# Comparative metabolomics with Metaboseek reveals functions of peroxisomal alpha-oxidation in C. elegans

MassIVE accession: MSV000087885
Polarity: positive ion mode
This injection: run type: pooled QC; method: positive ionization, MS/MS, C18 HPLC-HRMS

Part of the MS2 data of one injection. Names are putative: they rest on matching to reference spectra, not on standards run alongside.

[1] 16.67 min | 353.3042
55.0548:15[C4H7+] 57.0340:15[C3H5O+] 57.0704:15[C4H9+] 67.0546:12[C5H7+] 69.0702:29[C5H9+] 71.0858:9[C5H11+] 79.0545:2[C6H7+] 81.0701:15[C6H9+] 83.0857:21[C6H11+] 85.1014:4[C6H13+] 93.0699:5[C7H9+] 95.0855:18[C7H11+] 97.0648:3[C6H9O+] 97.1011:13[C7H13+] 107.0853:5[C8H11+] 109.1010:8[C8H13+] 111.0800:2[C7H11O+] 111.1165:4[C8H15+] 117.9335:2 121.1009:8[C9H13+] 123.1167:3[C9H15+] 125.0958:2[C8H13O+] 135.1165:6[C10H15+] 149.1322:3[C11H17+] 163.1478:2[C12H19+] 279.2679:2[C19H35O+] 304.0449:2 353.3040:100[C22H41O3+ (precursor)]
Interpretation: Composition C22H41O3+; not identified further. Class: Glycerolipids.

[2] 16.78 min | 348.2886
62.0605:100[C2H8NO+] 67.0546:7[C5H7+] 69.0702:3[C5H9+] 79.0545:2[C6H7+] 81.0701:8[C6H9+] 91.0542:4[C7H7+] 93.0699:6[C7H9+] 95.0855:7[C7H11+] 105.0697:5[C8H9+] 107.0853:5 109.1008:3[C8H13+] 119.0852:5 121.1009:7[C9H13+] 130.0861:3 131.0854:3 133.1009:7 135.1166:4 147.1165:3 149.1323:2 171.1163:3[C13H15+] 185.1319:3[C14H17+] 189.1630:3[C14H21+] 203.1791:9[C15H23+] 245.2261:6[C18H29+] 259.2410:2[C19H31+] 269.2256:6[C20H29+] 287.2362:11[C20H31O+] 348.2888:40[C22H38NO2+ (precursor)]
Interpretation: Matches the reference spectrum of NAE 20:4: C22H37NO2, ion [M+H]+. The chain is known only by its carbons and double bonds. Compound class: N-acylethanolamine.

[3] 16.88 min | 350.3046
57.0704:3 62.0605:100[C2H8NO+] 69.0702:6[C5H9+] 75.9775:2 81.0700:10[C6H9+] 95.0856:11[C7H11+] 107.0853:2 109.1010:11[C8H13+] 111.1164:2 121.1008:4 123.1164:7[C9H15+] 135.1169:4 137.1323:3 147.1161:3 149.1320:4 163.1477:2 177.1631:2 200.1642:5[C11H22NO2+] 214.1798:5[C12H24NO2+] 226.1793:3 228.1954:2 240.1951:5[C14H26NO2+] 268.2271:4 271.2418:3 289.2523:3 294.2410:3 304.0473:3 350.3046:68[C22H40NO2+ (precursor)]
Interpretation: Level 3: NAE 20:3 | C22H39NO2 | [M+H]+.

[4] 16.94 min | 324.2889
57.0706:4 62.0605:100[C2H8NO+] 66.0293:4 67.0547:9[C5H7+] 68.9190:5 75.9825:5 76.9093:4 77.0963:4 81.0702:5[C6H9+] 95.0854:5[C7H11+] 123.8824:4 155.0691:5 179.1131:4 179.1172:4 179.1643:9 223.2029:7 223.2159:15 241.0654:5 304.0437:12 324.2890:20[C20H38NO2+ (precursor)]
Interpretation: Lipid: NAE 18:2 (C20H37NO2, [M+H]+).

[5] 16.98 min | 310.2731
55.0184:6[C3H3O+] 55.0548:18[C4H7+] 57.0704:14[C4H9+] 62.0605:24 67.0546:39[C5H7+] 69.0702:43[C5H9+] 79.0545:8[C6H7+] 81.0701:69[C6H9+] 83.0857:39[C6H11+] 93.0699:10[C7H9+] 95.0855:64[C7H11+] 97.1012:19[C7H13+] 99.0440:7[C5H7O2+] 105.0697:6[C8H9+] 107.0853:8[C8H11+] 109.1010:45[C8H13+] 119.0854:6[C9H11+] 121.1008:10[C9H13+] 123.1164:18[C9H15+] 133.1008:9[C10H13+] 135.1164:10[C10H15+] 137.1321:8[C10H17+] 147.1164:8[C11H15+] 149.1323:7[C11H17+] 231.2102:11[C17H27+] 249.2206:21[C17H29O+] 293.2467:30[C19H33O2+] 310.2732:100[C19H36NO2+ (precursor)]
Interpretation: Composition C19H36NO2+; not identified further.

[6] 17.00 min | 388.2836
62.0605:35[C2H8NO+] 67.0547:15[C5H7+] 69.0702:6[C5H9+] 81.0701:14[C6H9+] 86.0602:12[C4H8NO+] 87.0442:27[C4H7O2+] 91.0544:9[C7H7+] 93.0699:15[C7H9+] 95.0855:10[C7H11+] 98.0600:18[C5H8NO+] 104.0704:39[C4H10NO2+] 105.0699:7[C8H9+] 107.0855:9[C8H11+] 119.0854:7[C9H11+] 121.1010:9[C9H13+] 131.0858:6[C10H11+] 133.1008:10[C10H13+] 145.1009:8[C11H13+] 147.1164:5[C11H15+] 159.1167:9[C12H15+] 179.1066:7[C11H15O2+] 201.1634:12[C15H21+] 243.2100:11[C18H27+] 267.2100:11[C20H27+] 285.2210:15[C20H29O+] 328.2625:100[C22H34NO+] 346.2737:6[C22H36NO2+] 388.2834:87[C24H38NO3+ (precursor)]
Interpretation: Composition C24H38NO3+; not identified further.

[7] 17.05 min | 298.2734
62.0605:100[C2H8NO+] 69.0704:6[C5H9+] 85.8984:6 85.9171:6 88.9272:6 95.0855:7[C7H11+] 132.8799:6 138.0759:6 169.1565:7 178.9354:7 178.9758:7 178.9910:9 179.0003:6 181.9120:6 245.8024:6 246.8146:6 295.0067:5 298.2730:16[C18H36NO2+ (precursor)]
Interpretation: Lipid: NAE 16:1 (C18H35NO2, [M+H]+).

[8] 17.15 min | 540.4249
60.0458:3 62.0605:6[C2H8NO+] 64.9217:3 81.0700:12[C6H9+] 85.8647:5 102.0912:19[C5H12NO+] 105.0135:3 123.1164:35[C9H15+] 123.9938:3 179.0855:4[C14H11+] 179.1011:4 179.1367:4 179.1487:7 211.0716:4 224.8959:9 226.2856:4 283.2627:23[C18H35O2+] 304.0501:7 340.3201:71[C21H42NO2+] 454.1031:4 540.4243:100[C31H58NO6+ (precursor)]
Interpretation: C31H58NO6+; most likely C31H57NO6 as [M+H]+. No structure assigned. Class: Fatty Acyls.
Ranked candidates for C31H57NO6 [M+H]+: CCCCCCCCCCCCCCCC(=O)OCCN1C(C)(C)CC(OC(=O)CCC(=O)O)CC1(C)C (in silico) (23%); not listed (77%)

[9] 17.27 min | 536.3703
60.0813:9[C3H10N+] 81.0006:4 86.0965:21[C5H12N+] 104.1069:99[C5H14NO+] 112.9081:3 123.9443:4 135.0823:4 140.8733:3 152.1572:4 155.0701:4[C8H11O3+] 174.2146:3 176.0314:4 179.1088:4 179.1321:4 179.1491:4 179.1591:8 179.8479:3 184.0730:100[C5H15NO4P+] 225.9002:8 304.0358:4 340.8671:5 353.7872:4 397.4226:3 463.6847:4 481.6957:4 536.3701:67[C27H55NO7P+ (precursor)]
Interpretation: Level 3: LPC 19:1 | C27H54NO7P | [M+H]+. The chain is known only by its carbons and double bonds.

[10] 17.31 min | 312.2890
62.0605:100[C2H8NO+] 75.9782:4 92.0150:4 95.8767:4 124.0132:5 137.1450:4 178.9749:4 179.0981:5 179.1122:6 179.1254:7 179.1334:5 179.1494:5 179.1583:5 211.0542:6 223.2146:21 256.1879:6 304.0365:7 304.0569:8 312.2885:20[C19H38NO2+ (precursor)]
Interpretation: N-acylethanolamine; NAE 17:1; C19H37NO2; [M+H]+.

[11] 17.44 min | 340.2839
62.0605:18[C2H8NO+] 83.0858:3 86.0602:3 87.0443:3 104.0705:11[C4H10NO2+] 135.0813:2 179.1058:4[C11H15O2+] 179.1348:3 179.1594:4 179.1682:4 179.1772:2 179.8212:3 228.7675:3 280.2629:100[C18H34NO+] 298.2742:8[C18H36NO2+] 340.2853:4[C20H38NO3+ (precursor)]
Interpretation: Composition C20H38NO3+; not identified further.

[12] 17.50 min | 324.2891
55.0548:8[C4H7+] 57.0704:6[C4H9+] 62.0605:100[C2H8NO+] 67.0546:15[C5H7+] 69.0701:8[C5H9+] 75.9788:5 81.0701:24[C6H9+] 83.0856:13[C6H11+] 85.8667:4 93.0701:5[C7H9+] 95.0854:23[C7H11+] 97.1013:4[C7H13+] 109.1010:13[C8H13+] 121.1009:6[C9H13+] 123.1166:4[C9H15+] 137.1325:4[C10H17+] 155.0580:4 161.1314:5[C12H17+] 179.0935:5 179.1468:6 179.1565:7 179.1665:4 196.9488:4 211.0518:4 263.2361:13[C18H31O+] 304.0511:7 307.2625:12[C20H35O2+] 324.2888:51[C20H38NO2+ (precursor)]
Interpretation: [M+H]+ of NAE 18:2, C20H37NO2 (rule-based lipid annotation).

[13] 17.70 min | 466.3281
57.0704:2 58.0657:2 62.0605:3[C2H8NO+] 69.0703:2 84.0808:4[C5H10N+] 85.8632:2 94.0227:2 97.1009:2 108.0642:2 121.9501:2 123.9363:1 134.9598:2 135.0764:2 142.0260:2 155.0099:5[C3H8O5P+] 179.0918:2 179.1147:2 179.1323:1 179.1416:3 196.1467:2 224.1541:3 294.3147:71[C20H40N+] 304.0450:3 312.3252:25[C20H42NO+] 392.2905:5[C20H43NO4P+] 423.2853:3 448.3185:9[C23H47NO5P+] 466.3279:100[C23H49NO6P+ (precursor)]
Interpretation: C23H49NO6P+; most likely C23H48NO6P as [M+H]+. No structure assigned. Class: Glycerophospholipids.

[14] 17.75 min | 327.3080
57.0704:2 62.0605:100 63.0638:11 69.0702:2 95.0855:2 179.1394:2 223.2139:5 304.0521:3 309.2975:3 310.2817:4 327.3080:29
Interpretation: Not annotated.

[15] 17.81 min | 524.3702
60.0813:8[C3H10N+] 60.9928:5[CHO3+] 74.9773:5 75.8945:6 86.0966:19[C5H12N+] 104.1068:100[C5H14NO+] 179.1060:7[C11H15O2+] 179.1216:8 179.1375:7 179.1463:8 179.1568:7 184.0728:95[C5H15NO4P+] 304.0429:8 339.2828:7 387.8365:6 453.9353:6 524.3698:91[C26H55NO7P+ (precursor)]
Interpretation: Lipid: LPC 18:0 (C26H54NO7P, [M+H]+).

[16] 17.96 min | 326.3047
62.0604:100[C2H8NO+] 123.8901:7 179.0908:7 179.1028:8 179.1328:8 179.1417:14[C12H19O+] 179.1530:6 196.0025:6 302.7567:7 304.0471:22 326.3039:22[C20H40NO2+ (precursor)]
Interpretation: Lipid: NAE 18:1 (C20H39NO2, [M+H]+). The chain is known only by its carbons and double bonds.

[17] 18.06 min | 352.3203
53.9460:5 62.0605:100[C2H8NO+] 67.0546:5[C5H7+] 71.0048:5 81.0701:12[C6H9+] 94.0452:6 95.0855:13[C7H11+] 107.0630:5 107.0855:5[C8H11+] 123.9681:6 123.9735:7 123.9806:6 179.1003:6 179.1418:8[C12H19O+] 179.1502:9 179.8548:5 270.9402:6 297.1950:6 304.0444:9 310.1703:6 335.2941:13[C22H39O2+] 352.3189:30[C22H42NO2+ (precursor)]
Interpretation: NAE 20:2, C22H41NO2, [M+H]+; N-acylethanolamine by its class-specific fragments.

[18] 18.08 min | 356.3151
100.0756:100[C5H10NO+] 115.0750:12[C6H11O2+] 132.1016:16[C6H14NO2+] 223.2121:2 304.0471:2 356.3148:20[C21H42NO3+ (precursor)]
Interpretation: C21H42NO3+; most likely C21H41NO3 as [M+H]+. No structure assigned. Class: Carboxylic acids and derivatives.

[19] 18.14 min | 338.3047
55.0547:6[C4H7+] 57.0704:5[C4H9+] 62.0605:100[C2H8NO+] 67.0547:7[C5H7+] 69.0702:11[C5H9+] 72.0635:3 75.9836:3 81.0700:15[C6H9+] 83.0858:10[C6H11+] 85.9001:4 93.0698:4[C7H9+] 95.0855:11[C7H11+] 97.1014:6[C7H13+] 109.1008:11[C8H13+] 121.1006:3 123.1166:5[C9H15+] 124.0069:3 169.1393:4 169.1536:3 169.1613:3 178.9900:4 178.9993:5 179.0093:3 277.2518:4 299.0084:3 304.0427:11 309.6735:3 338.3040:49[C21H40NO2+ (precursor)]
Interpretation: NAE 19:2, C21H39NO2, [M+H]+; N-acylethanolamine by its class-specific fragments. Double-bond position and branching are not determined.

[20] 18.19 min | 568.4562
50.0732:3 60.0448:3[C2H6NO+] 62.0605:6[C2H8NO+] 68.9264:4 81.0700:20[C6H9+] 95.0855:3[C7H11+] 102.0912:17[C5H12NO+] 112.8487:4 123.1165:36[C9H15+] 135.1811:3 153.9497:4 155.0883:5 179.0916:5[C7H15O5+] 179.1138:4 179.1396:4 218.9583:3 224.8029:6 224.8155:7 278.3257:3 284.2032:4 304.0445:7 311.2939:24[C20H39O2+] 355.0054:3 368.3514:79[C23H46NO2+] 498.3253:3 568.4560:100[C33H62NO6+ (precursor)]
Interpretation: C33H62NO6+; most likely C33H61NO6 as [M+H]+. No structure assigned. Class: Fatty Acyls.
Ranked candidates for C33H61NO6 [M+H]+: CCCCCCCCCCCCCCCCCC(=O)OCCN1C(C)(C)CC(OC(=O)CCC(=O)O)CC1(C)C (in silico) (22%); not listed (78%)

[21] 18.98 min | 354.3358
57.0705:3 59.0496:3 62.0605:100[C2H8NO+] 68.9151:2 69.0703:7[C5H9+] 83.0858:2 97.1013:3 103.0752:11[C5H11O2+] 111.1164:2 134.9083:2 179.0957:2 179.1081:3 179.1564:4 179.1655:2 180.9583:2 223.2002:9 304.0462:7 316.0363:2 337.3089:6[C22H41O2+] 354.3356:36[C22H44NO2+ (precursor)]
Interpretation: Level 3: NAE 20:1 | C22H43NO2 | [M+H]+.

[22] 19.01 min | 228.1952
55.0547:22[C4H7+] 67.0547:31[C5H7+] 69.0703:21[C5H9+] 71.0495:6[C4H7O+] 81.0701:40[C6H9+] 83.0857:43[C6H11+] 85.0650:7[C5H9O+] 91.0542:5[C7H7+] 93.0699:13[C7H9+] 95.0855:100[C7H11+] 97.0646:8[C6H9O+] 97.1012:30[C7H13+] 109.1010:58[C8H13+] 111.0802:6[C7H11O+] 111.1165:5[C8H15+] 119.0854:13[C9H11+] 121.1009:5[C9H13+] 123.0799:5[C8H11O+] 123.1165:7[C9H15+] 133.1009:15[C10H13+] 137.0957:5 147.1165:12[C11H15+] 151.1478:9[C11H19+] 175.1478:41[C13H19+] 179.1363:5 179.1459:4 193.1585:18[C13H21O+] 211.1689:6[C13H23O2+]
Interpretation: Composition C13H26NO2+; not identified further. Class: Fatty Acyls.
